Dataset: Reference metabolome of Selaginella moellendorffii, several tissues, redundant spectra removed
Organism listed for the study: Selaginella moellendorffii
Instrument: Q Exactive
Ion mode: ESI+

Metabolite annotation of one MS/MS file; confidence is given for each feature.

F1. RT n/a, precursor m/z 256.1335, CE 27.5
256.133,999 "C16H18NO2+ precursor"; 157.089,512 "C11H11N+•"; 183.104,311 "C13H13N+•"; 210.128,288 "C15H16N+"; 195.104,171 "C14H13N+•"; 182.097,146 "C13H12N+"; 196.112,72 "C14H14N+"; 158.096,66 "C11H12N+"; 170.096,48 "C12H12N+"; 211.136,41; 212.143,38 "C15H18N+"; 181.089,37; 227.094,35; 144.081,34 "C10H10N+"; 238.123,34 "C16H16NO+"; 132.958,29; 168.081,27 "C12H10N+"; 223.100,15; 167.073,12; 184.112,12; 212.108,12; 191.972,11
Call: C16H18NO2+; most likely C16H17NO2 as [M+H]+. No structure assigned. Confidence 0.75.

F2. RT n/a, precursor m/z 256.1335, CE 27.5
256.133,999 "C16H18NO2+ precursor"; 157.089,456 "C11H11N+•"; 183.104,256 "C13H13N+•"; 210.128,252 "C15H16N+"; 195.104,168 "C14H13N+•"; 182.097,155 "C13H12N+"; 158.096,67 "C11H12N+"; 196.111,59 "C14H14N+"; 238.124,57 "C16H16NO+"; 170.097,54 "C12H12N+"; 144.081,49 "C10H10N+"; 211.136,46 "C15H17N+•"; 132.958,37; 227.094,34; 181.089,32; 191.971,31; 168.080,26 "C12H10N+"; 167.073,16; 150.969,15; 212.106,12; 212.143,12; 197.120,11; 228.102,11; 171.104,10; 223.099,10
Call: C16H18NO2+; most likely C16H17NO2 as [M+H]+. No structure assigned. Confidence 0.75.

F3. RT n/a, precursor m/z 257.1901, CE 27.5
257.190,999 "C18H25O+ precursor"; 131.086,261 "C10H11+"; 145.101,206 "C11H13+"; 159.081,145 "C11H11O+"; 159.117,139 "C12H15+"; 107.086,80 "C8H11+"; 157.102,80 "C12H13+"; 161.096,80 "C11H13O+"; 88.076,79; 117.070,73 "C9H9+"; 175.112,70 "C12H15O+"; 95.086,69 "C7H11+"; 201.128,69 "C14H17O+"; 133.101,67 "C10H13+"; 173.097,66 "C12H13O+"; 105.070,64 "C8H9+"; 67.055,63 "C5H7+"; 187.112,63 "C13H15O+"; 147.080,60 "C10H11O+"; 145.065,59 "C10H9O+"; 239.180,58 "C18H23+"; 93.070,56 "C7H9+"; 133.065,52 "C9H9O+"; 147.117,52 "C11H15+"; 171.117,50 "C13H15+"; 81.071,49 "C6H9+"; 91.055,49 "C7H7+"; 119.086,49 "C9H11+"; 169.102,49 "C13H13+"; 144.024,41; 155.085,40 "C12H11+"; 143.086,39 "C11H11+"; 183.117,37 "C14H15+"; 69.071,35 "C5H9+"; 89.080,34; 121.102,33 "C9H13+"
Call: Ion formula C18H25O+; adduct and structure open. Confidence 1.00.

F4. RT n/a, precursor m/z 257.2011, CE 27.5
257.201,999 "C17H25N2+ precursor"; 170.096,365 "C12H12N+"; 144.081,353 "C10H10N+"; 188.131,338 "C12H16N2+•"; 171.104,89 "C12H13N+•"; 158.096,41 "C11H12N+"; 145.089,31; 187.123,24 "C12H15N2+"; 240.175,23 "C17H22N+"; 130.065,8
Call: C17H25N2+; most likely C17H24N2 as [M+H]+. No structure assigned. Class: Indoles and derivatives. Confidence 0.97.
Structure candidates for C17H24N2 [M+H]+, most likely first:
  36% CC(C)=CCC12CCN(C)C1N(C)c1ccccc12
  4% C=CC(C)(C)C12CCN(C)C1N(C)c1ccccc12 (in silico)
  60% none of these

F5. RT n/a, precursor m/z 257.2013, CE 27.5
257.201,999 "C17H25N2+ precursor"; 144.081,348 "C10H10N+"; 170.097,326 "C12H12N+"; 188.131,326 "C12H16N2+•"; 171.104,88 "C12H13N+•"; 158.096,35 "C11H12N+"; 240.174,31 "C17H22N+"; 145.089,30; 187.124,25 "C12H15N2+"; 189.139,14 "C12H17N2+"; 173.107,11; 184.113,10
Call: C17H25N2+; most likely C17H24N2 as [M+H]+. No structure assigned. Class: Indoles and derivatives. Confidence 0.97.
Structure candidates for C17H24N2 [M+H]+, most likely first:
  36% CC(C)=CCC12CCN(C)C1N(C)c1ccccc12
  4% C=CC(C)(C)C12CCN(C)C1N(C)c1ccccc12 (in silico)
  60% none of these

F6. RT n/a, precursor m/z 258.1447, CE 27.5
258.145,999 "C11H20N3O4+ precursor"; 240.134,277 "C11H18N3O3+"; 137.096,233 "C9H13O+"; 60.057,212; 84.056,195 "C3H6N3+"; 194.129,105 "C10H16N3O+"; 176.118,47 "C10H14N3+"; 196.144,47 "C10H18N3O+"; 212.139,36 "C10H18N3O2+"; 95.050,28 "C6H7O+"; 55.019,22 "C3H3O+"; 93.071,18 "C7H9+"; 109.102,18 "C8H13+"; 154.122,18 "C9H16NO+"; 110.071,17 "C5H8N3+"; 122.071,16 "C6H8N3+"; 124.087,15 "C6H10N3+"; 85.059,13; 72.082,9; 84.081,7; 158.055,7; 222.124,7
Call: C11H20N3O4+; most likely C11H19N3O4 as [M+H]+. No structure assigned. Confidence 0.96.

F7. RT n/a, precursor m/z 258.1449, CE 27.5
258.145,999 "C11H20N3O4+ precursor"; 240.134,710 "C11H18N3O3+"; 84.056,368 "C3H6N3+"; 152.082,167 "C7H10N3O+"; 96.056,103 "C4H6N3+"; 222.124,94 "C11H16N3O2+"; 204.113,90 "C11H14N3O+"; 134.097,64 "C9H12N+"; 100.051,60 "C3H6N3O+"; 97.064,53; 176.119,48 "C10H14N3+"; 111.081,47 "C7H11O+"; 178.134,47 "C10H16N3+"; 95.086,45 "C7H11+"; 122.071,44 "C6H8N3+"; 110.072,43 "C5H8N3+"; 93.070,38 "C7H9+"; 72.081,37 "C4H10N+"; 126.055,36 "C6H8NO2+"; 98.061,33; 134.071,33 "C7H8N3+"; 81.070,32 "C6H9+"; 119.086,32 "C9H11+"; 79.055,31 "C6H7+"; 80.050,31 "C5H6N+"; 70.066,30 "C4H8N+"; 60.056,29; 194.129,29 "C10H16N3O+"; 124.087,25; 196.145,17; 76.051,16; 180.102,16; 141.091,15
Call: C11H20N3O4+; most likely C11H19N3O4 as [M+H]+. No structure assigned. Confidence 0.96.
Structure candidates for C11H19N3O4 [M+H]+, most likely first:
  7% N=C1NCC(C(CCC=C(CO)CO)C(=O)O)N1 (in silico)
  4% CC(=CCCC(C(=O)O)C1NC(=N)NC1O)CO (in silico)
  89% none of these

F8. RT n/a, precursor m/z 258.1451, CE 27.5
84.056,999 "C3H6N3+"; 240.134,706 "C11H18N3O3+"; 258.146,266 "C11H20N3O4+ precursor"; 126.066,148 "C5H8N3O+"; 112.051,147 "C4H6N3O+"; 116.071,92 "C5H10NO2+"; 222.124,69 "C11H16N3O2+"; 72.082,68 "C4H10N+"; 70.066,48 "C4H8N+"; 104.107,47 "C5H14NO+"; 171.062,47; 84.081,30; 85.064,30; 176.118,28; 194.129,25; 115.087,24; 212.140,24; 178.134,23; 96.056,20
Call: C11H20N3O4+; most likely C11H19N3O4 as [M+H]+. No structure assigned. Confidence 0.93.

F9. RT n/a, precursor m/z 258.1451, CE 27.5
84.056,999 "C3H6N3+"; 240.134,693 "C11H18N3O3+"; 258.147,321 "C11H20N3O4+ precursor"; 171.063,157; 222.124,65 "C11H16N3O2+"; 155.068,45; 176.118,36; 85.064,28; 178.134,26; 104.108,25; 194.130,23
Call: C11H20N3O4+; most likely C11H19N3O4 as [M+H]+. No structure assigned. Confidence 0.95.

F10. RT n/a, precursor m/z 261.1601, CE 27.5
261.160,999 "C15H21N2O2+ precursor"; 170.096,107 "C12H12N+"; 186.128,94 "C13H16N+"; 144.081,73 "C10H10N+"; 204.102,61 "C12H14NO2+"; 171.104,47 "C12H13N+•"; 201.139,47 "C13H17N2+"; 217.170,39 "C14H21N2+"; 230.118,35 "C14H16NO2+"; 212.108,33 "C14H14NO+"; 202.146,29 "C13H18N2+•"; 160.112,28 "C11H14N+"; 70.066,27 "C4H8N+"; 158.097,25 "C11H12N+"; 184.112,24 "C13H14N+"; 216.103,20 "C13H14NO2+"; 87.092,18 "C4H11N2+"; 174.128,16 "C12H16N+"; 130.065,13 "C9H8N+"; 132.081,12 "C9H10N+"; 145.089,10; 189.079,6; 198.091,6 "C13H12NO+"; 218.117,6 "C13H16NO2+"; 86.097,5 "C5H12N+"; 243.150,5 "C15H19N2O+"
Call: C15H21N2O2+; most likely C15H20N2O2 as [M+H]+. No structure assigned. Confidence 0.96.

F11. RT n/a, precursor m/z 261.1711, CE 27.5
131.049,999 "C9H7O+"; 261.171,778 "C14H21N4O+ precursor"; 114.103,488 "C5H12N3+"; 202.123,264 "C13H16NO+"; 244.144,178 "C14H18N3O+"; 201.139,153 "C13H17N2+"; 72.082,97 "C4H10N+"; 103.055,57 "C8H7+"; 115.087,46 "C5H11N2O+"
Call: C14H21N4O+; most likely C14H20N4O as [M+H]+. No structure assigned. Class: Cinnamic acids and derivatives. Confidence 0.99.
Structure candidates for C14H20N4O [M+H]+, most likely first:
  23% N-[4-(diaminomethylideneamino)butyl]-3-phenylprop-2-enamide, N=C(N)NCCCCNC(=O)C=Cc1ccccc1 (in silico)
  77% none of these

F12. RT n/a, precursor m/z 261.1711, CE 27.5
131.049,999 "C9H7O+"; 261.171,769 "C14H21N4O+ precursor"; 202.123,356 "C13H16NO+"; 114.103,308 "C5H12N3+"; 201.139,216 "C13H17N2+"; 244.145,171 "C14H18N3O+"; 115.087,88 "C5H11N2O+"; 103.055,63 "C8H7+"; 72.082,50 "C4H10N+"
Call: C14H21N4O+; most likely C14H20N4O as [M+H]+. No structure assigned. Confidence 0.98.
Structure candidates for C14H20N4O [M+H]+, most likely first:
  23% N-[4-(diaminomethylideneamino)butyl]-3-phenylprop-2-enamide, N=C(N)NCCCCNC(=O)C=Cc1ccccc1 (in silico)
  77% none of these

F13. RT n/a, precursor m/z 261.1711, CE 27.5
131.049,999 "C9H7O+"; 261.171,798 "C14H21N4O+ precursor"; 202.123,355 "C13H16NO+"; 114.103,349 "C5H12N3+"; 201.139,214 "C13H17N2+"; 244.145,202 "C14H18N3O+"; 115.087,114 "C5H11N2O+"; 103.055,64 "C8H7+"; 72.082,59 "C4H10N+"
Call: C14H21N4O+; most likely C14H20N4O as [M+H]+. No structure assigned. Confidence 0.98.
Structure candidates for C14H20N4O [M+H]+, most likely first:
  23% N-[4-(diaminomethylideneamino)butyl]-3-phenylprop-2-enamide, N=C(N)NCCCCNC(=O)C=Cc1ccccc1 (in silico)
  77% none of these

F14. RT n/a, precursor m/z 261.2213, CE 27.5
261.221,999 "C18H29O+ precursor"; 93.071,408 "C7H9+"; 107.086,317 "C8H11+"; 135.117,313 "C10H15+"; 121.101,295 "C9H13+"; 149.133,290 "C11H17+"; 81.071,270 "C6H9+"; 243.211,251 "C18H27+"; 95.086,217 "C7H11+"; 163.148,213 "C12H19+"; 79.055,207 "C6H7+"; 67.055,184 "C5H7+"; 109.102,103 "C8H13+"; 133.101,103 "C10H13+"; 145.101,103 "C11H13+"; 131.086,99 "C10H11+"; 173.133,97 "C13H17+"; 91.055,92 "C7H7+"; 105.070,85 "C8H9+"; 161.132,83 "C12H17+"; 119.086,78 "C9H11+"; 187.148,75 "C14H19+"; 69.071,73 "C5H9+"; 147.117,69 "C11H15+"; 177.164,67 "C13H21+"; 159.117,61 "C12H15+"; 55.055,32 "C4H7+"; 83.086,30 "C6H11+"; 201.164,30 "C15H21+"; 117.070,27 "C9H9+"; 97.101,26 "C7H13+"; 99.081,23 "C6H11O+"; 175.147,20; 57.071,18 "C4H9+"; 97.065,18 "C6H9O+"; 123.118,18 "C9H15+"
Call: Ion formula C18H29O+; adduct and structure open. Confidence 1.00.

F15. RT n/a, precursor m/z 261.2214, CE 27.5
261.221,999 "C18H29O+ precursor"; 93.070,341 "C7H9+"; 107.086,309 "C8H11+"; 121.102,306 "C9H13+"; 243.210,306 "C18H27+"; 81.071,301 "C6H9+"; 135.117,286 "C10H15+"; 149.133,267 "C11H17+"; 79.055,243 "C6H7+"; 67.055,226 "C5H7+"; 95.086,196 "C7H11+"; 163.148,192 "C12H19+"; 133.101,98 "C10H13+"; 145.101,97 "C11H13+"; 105.070,96 "C8H9+"; 161.132,96 "C12H17+"; 109.101,94 "C8H13+"; 119.086,94 "C9H11+"; 147.117,90 "C11H15+"; 159.117,81 "C12H15+"; 91.055,77 "C7H7+"; 131.085,77 "C10H11+"; 69.071,64 "C5H9+"; 173.133,64 "C13H17+"; 83.086,58 "C6H11+"; 55.055,57 "C4H7+"; 177.164,32 "C13H21+"; 175.148,25 "C13H19+"; 85.065,24 "C5H9O+"; 123.117,22 "C9H15+"; 57.071,21 "C4H9+"; 97.066,21 "C6H9O+"; 99.081,21 "C6H11O+"; 117.070,19 "C9H9+"; 125.991,16; 187.148,16 "C14H19+"
Call: Ion formula C18H29O+; adduct and structure open. Confidence 1.00.

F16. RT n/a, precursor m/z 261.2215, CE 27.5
261.221,999 "C18H29O+ precursor"; 93.071,452 "C7H9+"; 121.101,350 "C9H13+"; 81.071,338 "C6H9+"; 243.211,297 "C18H27+"; 149.133,292 "C11H17+"; 135.117,268 "C10H15+"; 107.086,266 "C8H11+"; 79.055,257 "C6H7+"; 95.086,257 "C7H11+"; 67.055,234 "C5H7+"; 163.148,215 "C12H19+"; 119.086,152 "C9H11+"; 145.102,149 "C11H13+"; 161.133,145 "C12H17+"; 133.101,140 "C10H13+"; 105.070,131 "C8H9+"; 91.055,120 "C7H7+"; 147.117,118 "C11H15+"; 159.117,112 "C12H15+"; 131.085,111 "C10H11+"; 109.101,99 "C8H13+"; 173.133,98 "C13H17+"; 187.148,85 "C14H19+"; 55.055,77 "C4H7+"; 69.071,41 "C5H9+"; 83.086,40 "C6H11+"; 117.070,36 "C9H9+"; 175.148,32 "C13H19+"; 99.081,31 "C6H11O+"; 57.071,29 "C4H9+"; 177.163,29 "C13H21+"; 215.179,29 "C16H23+"; 111.081,25 "C7H11O+"; 71.050,23 "C4H7O+"; 123.117,23 "C9H15+"
Call: Ion formula C18H29O+; adduct and structure open. Confidence 1.00.

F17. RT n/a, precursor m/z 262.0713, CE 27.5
132.045,999 "C8H6NO+"; 146.060,827 "C9H8NO+"; 198.055,664 "C12H8NO2+"; 216.066,594 "C12H10NO3+"; 170.060,500 "C11H8NO+"; 244.060,326 "C13H10NO4+"; 262.071,206 "C13H12NO5+ precursor"; 174.055,173 "C10H8NO2+"; 172.076,113 "C11H10NO+"; 133.052,51; 158.060,50 "C10H8NO+"; 188.070,45 "C11H10NO2+"; 144.081,40 "C10H10N+"; 200.071,39; 130.065,22; 142.065,22; 154.065,21; 192.066,21; 114.092,20
Call: C13H12NO5+; most likely C13H11NO5 as [M+H]+. No structure assigned. Confidence 0.92.
Structure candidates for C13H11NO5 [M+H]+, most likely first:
  4% O=C(O)C(=O)C=C(O)CC1C(=O)Nc2ccccc21 (in silico)
  4% 2-(3-oxo-1H-isoindol-2-yl)pentanedioic acid, O=C(O)CCC(C(=O)O)N1CC2=C(C=C=C=C2)C1=O
  3% 4-[4-[(E)-2-carboxyethenyl]anilino]-4-oxobut-2-enoic acid, O=C(O)C=CC(=O)Nc1ccc(C=CC(=O)O)cc1
  89% none of these

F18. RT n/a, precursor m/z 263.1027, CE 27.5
263.103,999 "C13H15N2O4+ precursor"; 203.082,604 "C11H11N2O2+"; 245.092,569 "C13H13N2O3+"; 204.066,483 "C11H10NO3+"; 217.097,481 "C12H13N2O2+"; 172.076,95 "C11H10NO+"; 189.103,86 "C11H13N2O+"; 55.019,84 "C3H3O+"; 191.081,79 "C10H11N2O2+"; 150.055,65 "C8H8NO2+"; 177.055,63 "C10H9O3+"; 219.103,47; 200.071,38 "C12H10NO2+"; 175.075,35 "C11H11O2+"; 202.074,35; 81.071,21; 107.086,21; 218.082,19; 133.065,18; 175.088,18; 198.125,15; 199.088,15; 119.086,14; 176.071,14; 133.054,13; 246.077,13
Call: C13H15N2O4+; most likely C13H14N2O4 as [M+H]+. No structure assigned. Confidence 0.86.
